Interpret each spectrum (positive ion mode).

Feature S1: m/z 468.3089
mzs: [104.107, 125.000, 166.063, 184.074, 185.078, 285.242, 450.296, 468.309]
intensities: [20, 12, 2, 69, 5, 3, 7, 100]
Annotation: Fragments are those of a lysophosphatidylcholine. Mass fits LPC 14:0, C22H46NO7P, as [M+H]+. It comes off at 349 s.
Peak formulas, by exact mass: 104.107 C5H14NO+; 125.000 C2H6O4P+; 184.074 C5H15NO4P+; 285.242 C17H33O3+; 450.296 C22H45NO6P+ (loss of H2O); 468.309 C22H47NO7P+ precursor

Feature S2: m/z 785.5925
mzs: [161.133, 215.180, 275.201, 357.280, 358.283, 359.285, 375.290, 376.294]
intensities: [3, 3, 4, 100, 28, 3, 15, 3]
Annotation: Composition C48H81O8+; not identified further. Class: Steroids and steroid derivatives. Confidence 1.00. It comes off at 353 s.
Peak formulas, by exact mass: 357.280 C24H37O2+; 375.290 C24H39O3+

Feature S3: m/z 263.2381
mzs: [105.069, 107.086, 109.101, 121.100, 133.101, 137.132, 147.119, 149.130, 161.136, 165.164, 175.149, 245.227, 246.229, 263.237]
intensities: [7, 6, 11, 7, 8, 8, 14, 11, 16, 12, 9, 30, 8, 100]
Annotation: Composition C18H31O+; not identified further. Class: Fatty Acyls. Confidence 1.00. It comes off at 334 s.
Peak formulas, by exact mass: 105.069 C8H9+; 107.086 C8H11+; 109.101 C8H13+; 133.101 C10H13+; 137.132 C10H17+; 165.164 C12H21+ (loss of C6H10O); 175.149 C13H19+ (loss of C5H12O); 245.227 C18H29+ (loss of H2O); 263.237 C18H31O+ precursor

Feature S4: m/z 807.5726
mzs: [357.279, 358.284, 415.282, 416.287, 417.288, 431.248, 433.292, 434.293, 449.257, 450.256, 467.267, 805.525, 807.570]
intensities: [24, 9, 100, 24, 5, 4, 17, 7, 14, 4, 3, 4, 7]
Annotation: Composition C48H80NaO8+; not identified further. Class: Steroids and steroid derivatives. Confidence 1.00. It comes off at 354 s.
Peak formulas, by exact mass: 449.257 C25H37O7+; 807.570 C48H80NaO8+ precursor

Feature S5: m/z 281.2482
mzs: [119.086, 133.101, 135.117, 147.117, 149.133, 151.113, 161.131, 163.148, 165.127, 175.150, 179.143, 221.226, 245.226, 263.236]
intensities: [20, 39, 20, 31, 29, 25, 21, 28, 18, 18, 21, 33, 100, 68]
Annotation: Likely formula C18H32O2 ([M+H]+, ion C18H33O2+). Class: Fatty Acyls. Confidence 0.91. It comes off at 334 s.
Peak formulas, by exact mass: 119.086 C9H11+; 133.101 C10H13+; 135.117 C10H15+; 147.117 C11H15+; 149.133 C11H17+; 151.113 C10H15O+; 163.148 C12H19+; 165.127 C11H17O+; 179.143 C12H19O+; 221.226 C16H29+ (loss of C2H4O2); 245.226 C18H29+ (loss of 2 H2O); 263.236 C18H31O+ (loss of H2O)

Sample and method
Species: Homo sapiens
MS platform: maXis
Study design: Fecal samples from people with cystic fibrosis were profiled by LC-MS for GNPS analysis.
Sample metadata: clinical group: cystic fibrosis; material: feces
Project: CF Fecal study
